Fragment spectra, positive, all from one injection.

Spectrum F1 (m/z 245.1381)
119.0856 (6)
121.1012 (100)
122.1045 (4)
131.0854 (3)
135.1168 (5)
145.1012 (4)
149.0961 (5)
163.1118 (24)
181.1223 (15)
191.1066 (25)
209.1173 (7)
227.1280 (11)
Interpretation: Ion C12H21O5+, likely [M+H]+ of C12H20O5; structure open. Estimated probability 0.99. Retention time: 155 s.

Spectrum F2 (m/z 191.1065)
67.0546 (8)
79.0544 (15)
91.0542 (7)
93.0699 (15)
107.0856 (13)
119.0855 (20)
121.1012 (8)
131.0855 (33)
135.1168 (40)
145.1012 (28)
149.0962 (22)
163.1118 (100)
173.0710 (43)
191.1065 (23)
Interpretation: Composition C12H15O2+; not identified further. Estimated probability 1.00. Co-elutes with F1, which gives this ion as a fragment: possibly formed in the source. Retention time: 155 s.

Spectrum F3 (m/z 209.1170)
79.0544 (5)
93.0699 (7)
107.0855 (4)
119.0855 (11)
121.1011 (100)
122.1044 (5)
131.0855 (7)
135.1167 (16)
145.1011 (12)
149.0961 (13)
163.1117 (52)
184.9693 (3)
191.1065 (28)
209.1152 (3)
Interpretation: Ion C12H17O3+, likely [M+H]+ of C12H16O3; structure open. Estimated probability 0.84. Retention time: 156 s.

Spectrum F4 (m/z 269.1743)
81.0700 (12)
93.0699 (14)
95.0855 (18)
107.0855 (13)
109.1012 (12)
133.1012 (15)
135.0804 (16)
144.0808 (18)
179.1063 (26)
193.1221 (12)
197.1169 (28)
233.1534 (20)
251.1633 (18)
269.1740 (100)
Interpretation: Level 4: C15H25O4+. Retention time: 158 s.

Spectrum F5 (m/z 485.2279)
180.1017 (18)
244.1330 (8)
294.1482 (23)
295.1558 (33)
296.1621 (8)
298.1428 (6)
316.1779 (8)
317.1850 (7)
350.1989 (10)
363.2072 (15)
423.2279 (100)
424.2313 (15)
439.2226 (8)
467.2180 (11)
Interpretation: Level 4: C26H33N2O7+. Retention time: 163 s.

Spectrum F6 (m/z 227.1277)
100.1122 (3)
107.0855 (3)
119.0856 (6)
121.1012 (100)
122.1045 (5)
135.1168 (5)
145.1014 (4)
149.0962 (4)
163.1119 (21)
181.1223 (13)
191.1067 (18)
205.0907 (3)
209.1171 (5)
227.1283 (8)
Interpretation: Composition C12H19O4+; not identified further. Estimated probability 1.00. Retention time: 164 s.

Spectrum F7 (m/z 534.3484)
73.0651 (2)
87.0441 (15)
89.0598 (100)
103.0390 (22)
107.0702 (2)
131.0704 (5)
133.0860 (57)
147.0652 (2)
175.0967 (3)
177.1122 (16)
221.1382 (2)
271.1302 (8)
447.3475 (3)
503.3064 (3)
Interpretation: Ion C23H52NO12+, likely [M+NH4]+ of C23H48O12; structure open. Likely class: Organooxygen compounds. Estimated probability 0.97. Retention time: 168 s.
Ranked candidates for C23H48O12 [M+NH4]+: CC(O)COCCOCCOCCOCCOCCOCCOCCOCCOCCOCCO: 0.30; COCCOCCOCCOCCOCCOCCOCCOCCOCCOCCOCCO: 0.28; OCCCOCCOCCOCCOCCOCCOCCOCCOCCOCCOCCO: 0.12; CC(CO)OCCOCCOCCOCCOCCOCCOCCOCCOCCOCCO (in silico): 0.03; not listed: 0.27

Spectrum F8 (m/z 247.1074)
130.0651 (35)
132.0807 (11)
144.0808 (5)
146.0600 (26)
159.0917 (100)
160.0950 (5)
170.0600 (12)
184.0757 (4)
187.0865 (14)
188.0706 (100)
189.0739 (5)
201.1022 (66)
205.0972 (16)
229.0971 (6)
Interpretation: [M+H]+, C13H14N2O3, CC(=O)NC(Cc1c[nH]c2ccccc12)C(=O)O, N-Acetyltryptophan [level 2]. Retention time: 170 s.

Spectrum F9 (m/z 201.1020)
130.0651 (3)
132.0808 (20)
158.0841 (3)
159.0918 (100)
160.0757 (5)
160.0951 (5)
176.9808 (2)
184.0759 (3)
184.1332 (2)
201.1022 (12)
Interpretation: Composition C12H13N2O+; not identified further. Estimated probability 0.99. Possibly an in-source product of F8. Retention time: 171 s.

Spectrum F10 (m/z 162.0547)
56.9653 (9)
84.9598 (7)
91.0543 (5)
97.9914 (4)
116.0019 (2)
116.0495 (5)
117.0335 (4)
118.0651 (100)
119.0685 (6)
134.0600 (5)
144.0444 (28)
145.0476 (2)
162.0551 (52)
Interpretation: Ion C9H8NO2+, likely [M+H]+ of C9H7NO2; structure open. Estimated probability 0.98. Retention time: 174 s.
Ranked candidates for C9H7NO2 [M+H]+: Indole-3-carboxylic acid, O=C(O)c1c[nH]c2ccccc12: 0.30; 3aH-indole-6-carboxylic acid, O=C(O)C1=CC2=NC=CC2C=C1: 0.07; 3aH-indole-5-carboxylic acid, O=C(O)C1=CC2C=CN=C2C=C1: 0.05; not listed: 0.58

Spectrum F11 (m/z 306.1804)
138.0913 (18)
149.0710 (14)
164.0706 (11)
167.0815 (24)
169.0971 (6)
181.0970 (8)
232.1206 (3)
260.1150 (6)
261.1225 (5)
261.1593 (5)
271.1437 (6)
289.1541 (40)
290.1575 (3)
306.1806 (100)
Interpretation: Tentative composition C16H24N3O3+. Estimated probability 0.86. Retention time: 176 s.

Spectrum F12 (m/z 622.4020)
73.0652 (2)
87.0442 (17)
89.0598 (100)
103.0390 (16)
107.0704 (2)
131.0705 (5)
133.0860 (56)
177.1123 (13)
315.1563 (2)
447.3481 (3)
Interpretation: Ion C27H60NO14+, likely [M+NH4]+ of C27H56O14; structure open. Likely class: Organooxygen compounds. Estimated probability 0.94. Retention time: 180 s.
Ranked candidates for C27H56O14 [M+NH4]+: COCCOCCOCCOCCOCCOCCOCCOCCOCCOCCOCCOCCOCCO: 0.30; CC(O)COCCOCCOCCOCCOCCOCCOCCOCCOCCOCCOCCOCCO (in silico): 0.04; not listed: 0.66

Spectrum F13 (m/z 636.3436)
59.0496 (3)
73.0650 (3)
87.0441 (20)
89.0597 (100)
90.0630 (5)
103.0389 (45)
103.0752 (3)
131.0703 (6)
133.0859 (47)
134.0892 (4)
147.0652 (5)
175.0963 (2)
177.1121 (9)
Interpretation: Ion C26H54NO16+, likely [M+NH4]+ of C26H50O16; structure open. Likely class: Carboxylic acids and derivatives. Estimated probability 0.93. Retention time: 185 s.
Ranked candidates for C26H50O16 [M+NH4]+: O=C(COCCOCC(=O)OCCOCCOCCOCCOCCO)OCCOCCOCCOCCOCCO (in silico): 0.09; O=C(COCCOCCOCCOCCOCCO)OCCOC(=O)COCCOCCOCCOCCOCCO (in silico): 0.03; not listed: 0.88

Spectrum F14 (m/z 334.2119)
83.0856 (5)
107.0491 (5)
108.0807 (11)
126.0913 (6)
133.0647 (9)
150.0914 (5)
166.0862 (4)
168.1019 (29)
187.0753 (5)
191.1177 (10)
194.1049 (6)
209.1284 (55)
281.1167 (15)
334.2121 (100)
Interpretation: Formula C18H27N3O3 ([M+H]+), rings plus double bonds: 7. No structure assigned. Retention time: 191 s.

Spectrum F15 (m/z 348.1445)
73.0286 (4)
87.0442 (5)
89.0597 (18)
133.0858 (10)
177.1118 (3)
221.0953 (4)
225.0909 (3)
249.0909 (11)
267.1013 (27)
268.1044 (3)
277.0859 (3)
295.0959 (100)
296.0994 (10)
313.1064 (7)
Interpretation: Ion C18H22NO6+, likely [M+NH4]+ of C18H18O6; structure open. Estimated probability 0.95. Retention time: 203 s.

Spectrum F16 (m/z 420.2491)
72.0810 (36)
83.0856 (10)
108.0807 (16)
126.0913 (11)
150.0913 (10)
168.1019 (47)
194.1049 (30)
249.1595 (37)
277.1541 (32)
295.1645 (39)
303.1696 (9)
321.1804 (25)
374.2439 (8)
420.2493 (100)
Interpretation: Composition C22H34N3O5+; not identified further. Estimated probability 0.98. Retention time: 207 s.

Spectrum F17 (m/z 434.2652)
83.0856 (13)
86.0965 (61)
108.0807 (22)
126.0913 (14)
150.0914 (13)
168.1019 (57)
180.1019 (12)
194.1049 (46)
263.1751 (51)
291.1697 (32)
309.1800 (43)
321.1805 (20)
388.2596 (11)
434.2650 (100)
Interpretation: Composition C23H36N3O5+; not identified further. Estimated probability 0.98. Retention time: 222 s.

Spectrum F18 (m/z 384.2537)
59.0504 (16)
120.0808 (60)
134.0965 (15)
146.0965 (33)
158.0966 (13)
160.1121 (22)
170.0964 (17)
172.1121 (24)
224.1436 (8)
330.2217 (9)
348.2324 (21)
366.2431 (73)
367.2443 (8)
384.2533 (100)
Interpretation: Tentative composition C24H34NO3+. Estimated probability 0.90. Retention time: 229 s.

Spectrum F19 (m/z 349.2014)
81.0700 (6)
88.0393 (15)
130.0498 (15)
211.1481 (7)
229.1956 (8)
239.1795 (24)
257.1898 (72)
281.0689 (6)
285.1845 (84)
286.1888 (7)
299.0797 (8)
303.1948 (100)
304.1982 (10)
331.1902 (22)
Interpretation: Ion C20H29O5+, likely [M+H]+ of C20H28O5; structure open. Estimated probability 0.96. Retention time: 232 s.
Ranked candidates for C20H28O5 [M+H]+: Gibberellin A53, C=C1CC23CC1(O)CCC2C1(C)CCCC(C)(C(=O)O)C1C3C(=O)O: 0.09; C=C1CC23CC1CCC2C1(CO)CCCC(C)(C(=O)O)C1C3C(=O)O: 0.07; C=C1CC2(C=O)CC1CCC2C1(C)CCCC(C)(C(=O)O)C1C(=O)O: 0.03; not listed: 0.81

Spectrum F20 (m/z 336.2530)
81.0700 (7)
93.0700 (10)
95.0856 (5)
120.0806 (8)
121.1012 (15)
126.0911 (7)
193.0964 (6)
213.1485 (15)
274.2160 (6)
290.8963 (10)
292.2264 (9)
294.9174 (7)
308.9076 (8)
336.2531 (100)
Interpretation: Composition C20H34NO3+; not identified further. Estimated probability 1.00. Retention time: 240 s.
Ranked candidates for C20H30O3 [M+NH4]+: Steviol, C=C1CC23CCC4C(C)(C(=O)O)CCCC4(C)C2CCC1(O)C3: 0.26; not listed: 0.74

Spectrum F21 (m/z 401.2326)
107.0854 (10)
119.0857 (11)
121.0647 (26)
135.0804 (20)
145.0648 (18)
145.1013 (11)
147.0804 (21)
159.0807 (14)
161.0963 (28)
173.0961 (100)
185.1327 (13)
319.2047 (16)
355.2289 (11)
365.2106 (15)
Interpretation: Ion C24H33O5+, likely [M+H]+ of C24H32O5; structure open. Likely class: Steroids and steroid derivatives. Estimated probability 0.91. Retention time: 240 s.

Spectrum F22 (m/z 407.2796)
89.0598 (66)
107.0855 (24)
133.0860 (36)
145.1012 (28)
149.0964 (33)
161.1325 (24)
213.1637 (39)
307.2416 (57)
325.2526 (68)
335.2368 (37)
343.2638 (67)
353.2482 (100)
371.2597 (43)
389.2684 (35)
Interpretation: Ion C24H39O5+, likely [M+H]+ of C24H38O5; structure open. Likely class: Steroids and steroid derivatives. Estimated probability 0.96. Retention time: 243 s.
Ranked candidates for C24H38O5 [M+H]+: 3-alpha-7-beta-12-keto, CC(CCC(=O)O)C1CCC2C3C(O)CC4CC(O)CCC4(C)C3CC(=O)C12C: 0.07; CC(CCC(=O)O)C1CCC2C3CCC4CC(O)CCC4(C)C3C(O)C(=O)C12C: 0.07; 3alpha,9alpha-Dihydroxy-11-oxo-5beta-cholan-24-oic Acid, CC(CCC(=O)O)C1CCC2C3CCC4CC(O)CCC4(C)C3(O)C(=O)CC12C: 0.05; CC(CCC(=O)O)C1CC(=O)C2C3CCC4CC(O)CCC4(C)C3CC(O)C12C: 0.03; not listed: 0.78

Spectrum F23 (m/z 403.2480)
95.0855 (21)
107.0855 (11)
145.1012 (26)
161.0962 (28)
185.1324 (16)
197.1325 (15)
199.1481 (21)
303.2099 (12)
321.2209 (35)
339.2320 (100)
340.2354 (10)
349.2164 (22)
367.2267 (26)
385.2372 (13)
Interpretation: Ion C24H35O5+, likely [M+H]+ of C24H34O5; structure open. Likely class: Steroids and steroid derivatives. Estimated probability 0.90. Retention time: 248 s.
Ranked candidates for C24H34O5 [M+H]+: CC(CCC(=O)O)C1CCC2C3CC(=O)C4CC(=O)CCC4(C)C3CC(=O)C12C: 0.08; Dehydrocholic acid, CC(CCC(=O)O)C1CCC2C3C(=O)CC4CC(=O)CCC4(C)C3CC(=O)C12C: 0.06; not listed: 0.86

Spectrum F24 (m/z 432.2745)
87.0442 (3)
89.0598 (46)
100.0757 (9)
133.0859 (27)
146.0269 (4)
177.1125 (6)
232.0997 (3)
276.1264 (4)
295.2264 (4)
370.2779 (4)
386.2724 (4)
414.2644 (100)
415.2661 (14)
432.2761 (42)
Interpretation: Tentative composition C25H38NO5+. Estimated probability 0.87. Retention time: 248 s.

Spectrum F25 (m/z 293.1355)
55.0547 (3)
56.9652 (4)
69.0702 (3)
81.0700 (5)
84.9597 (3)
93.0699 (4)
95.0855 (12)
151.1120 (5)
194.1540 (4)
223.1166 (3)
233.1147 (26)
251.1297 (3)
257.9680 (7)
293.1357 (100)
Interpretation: Ion C14H22NaO5+, likely [M+Na]+ of C14H22O5; structure open. Estimated probability 0.92. Retention time: 253 s.

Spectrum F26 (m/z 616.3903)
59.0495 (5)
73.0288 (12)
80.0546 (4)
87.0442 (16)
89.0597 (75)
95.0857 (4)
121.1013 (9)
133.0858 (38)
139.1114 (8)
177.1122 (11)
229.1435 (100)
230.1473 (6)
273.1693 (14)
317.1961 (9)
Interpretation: Ion C28H58NO13+, likely [M+NH4]+ of C28H54O13; structure open. Estimated probability 0.92. Retention time: 260 s.
Ranked candidates for C28H54O13 [M+NH4]+: O=C(CCCCCCCCC(=O)OCCOCCOCCOCCOCCO)OCCOCCOCCOCCO (in silico): 0.09; O=C(O)CCCCCCCCC(=O)OCCOCCOCCOCCOCCOCCOCCOCCOCCO (in silico): 0.07; not listed: 0.84

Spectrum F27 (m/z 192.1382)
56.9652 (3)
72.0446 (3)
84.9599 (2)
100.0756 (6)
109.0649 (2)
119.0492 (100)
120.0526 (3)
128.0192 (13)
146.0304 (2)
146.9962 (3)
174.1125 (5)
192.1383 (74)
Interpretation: Composition C12H18NO+; not identified further. Likely class: Benzene and substituted derivatives. Estimated probability 1.00. Retention time: 260 s.

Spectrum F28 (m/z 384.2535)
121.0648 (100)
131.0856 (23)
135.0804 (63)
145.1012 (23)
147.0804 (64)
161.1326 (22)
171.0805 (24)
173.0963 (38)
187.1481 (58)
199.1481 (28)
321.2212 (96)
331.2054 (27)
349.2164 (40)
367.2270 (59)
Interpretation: Composition C24H34NO3+; not identified further. Likely class: Steroids and steroid derivatives. Estimated probability 0.91. Retention time: 262 s.

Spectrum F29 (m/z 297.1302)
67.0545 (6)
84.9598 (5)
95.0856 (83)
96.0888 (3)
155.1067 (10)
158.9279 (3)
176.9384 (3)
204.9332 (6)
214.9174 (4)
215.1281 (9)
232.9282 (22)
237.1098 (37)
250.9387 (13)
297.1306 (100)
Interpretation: Ion C13H22NaO6+, likely [M+Na]+ of C13H22O6; structure open. Likely class: Carboxylic acids and derivatives. Estimated probability 0.98. Retention time: 265 s.
Ranked candidates for C13H22O6 [M+Na]+: 2,2-bis(acetyloxymethyl)pentyl acetate, CCCC(COC(C)=O)(COC(C)=O)COC(C)=O: 0.14; 4,7-diacetyloxyheptyl acetate, CC(=O)OCCCC(CCCOC(C)=O)OC(C)=O: 0.06; (3,5-diacetyloxy-2,4-dimethylpentyl) acetate, CC(=O)OCC(C)C(OC(C)=O)C(C)COC(C)=O: 0.06; CCCCC(OC(C)=O)C(COC(C)=O)OC(C)=O (in silico): 0.06; not listed: 0.68

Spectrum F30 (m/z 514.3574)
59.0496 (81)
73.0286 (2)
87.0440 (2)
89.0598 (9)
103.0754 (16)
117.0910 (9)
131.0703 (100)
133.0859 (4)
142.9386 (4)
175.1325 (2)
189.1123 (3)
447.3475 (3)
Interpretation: Ion C24H52NO10+, likely [M+NH4]+ of C24H48O10; structure open. Estimated probability 0.97. Retention time: 272 s.
Ranked candidates for C24H48O10 [M+NH4]+: CC(O)COC(C)COC(C)COC(C)COC(C)COC(C)COC(C)COC(C)C(=O)O (in silico): 0.16; CC(O)COC(C)COC(C)COC(C)C(=O)OC(C)COC(C)COC(C)COC(C)CO: 0.08; CC(O)COC(C)COC(C)COC(C)COC(C)COC(C)COC(C)COCCC(=O)O: 0.04; not listed: 0.72

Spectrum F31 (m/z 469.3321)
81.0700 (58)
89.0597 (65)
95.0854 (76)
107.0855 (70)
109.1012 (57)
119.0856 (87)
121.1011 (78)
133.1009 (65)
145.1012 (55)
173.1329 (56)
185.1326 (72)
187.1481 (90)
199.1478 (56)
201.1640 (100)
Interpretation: Ion C30H45O4+, likely [M+H]+ of C30H44O4; structure open. Likely class: Prenol lipids. Estimated probability 0.79. Retention time: 276 s.
Ranked candidates for C30H44O4 [M+H]+: CC1(C(=O)O)CCC2(C)CCC3(C)C(=C2C1)CC(=O)C1C2(C)CCC(=O)C(C)(C)C2CCC13C: 0.08; CC1(C)CCC23CCC4(C)C(CCC5C6(C)CC(=O)C(=O)C(C)(C)C6CCC54C)C2C1OC3=O: 0.03; not listed: 0.89

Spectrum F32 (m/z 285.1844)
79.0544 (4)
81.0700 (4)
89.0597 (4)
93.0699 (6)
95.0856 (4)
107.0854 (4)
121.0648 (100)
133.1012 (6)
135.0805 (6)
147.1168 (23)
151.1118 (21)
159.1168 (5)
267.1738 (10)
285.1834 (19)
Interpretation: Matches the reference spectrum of Androsta-1,4-Dien-3,17-Dione. Formula C19H24O2, ion [M+H]+, structure CC12C=CC(=O)C=C1CCC1C2CCC2(C)C(=O)CCC12. Retention time: 280 s.

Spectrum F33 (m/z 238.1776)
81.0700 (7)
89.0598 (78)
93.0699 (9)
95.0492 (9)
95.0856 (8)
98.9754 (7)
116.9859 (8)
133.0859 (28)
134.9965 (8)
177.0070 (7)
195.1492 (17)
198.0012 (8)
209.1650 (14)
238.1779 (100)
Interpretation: Ion C12H25NNaO2+, likely [M+Na]+ of C12H25NO2; structure open. This ion alone may not settle the call. Estimated probability 0.90. Retention time: 281 s.

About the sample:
Source: Homo sapiens
MS platform: Q Exactive
Study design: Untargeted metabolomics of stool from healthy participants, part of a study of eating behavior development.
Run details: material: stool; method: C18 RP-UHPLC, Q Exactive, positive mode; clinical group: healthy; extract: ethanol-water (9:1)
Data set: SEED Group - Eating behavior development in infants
Keywords: Metabolomics
MassIVE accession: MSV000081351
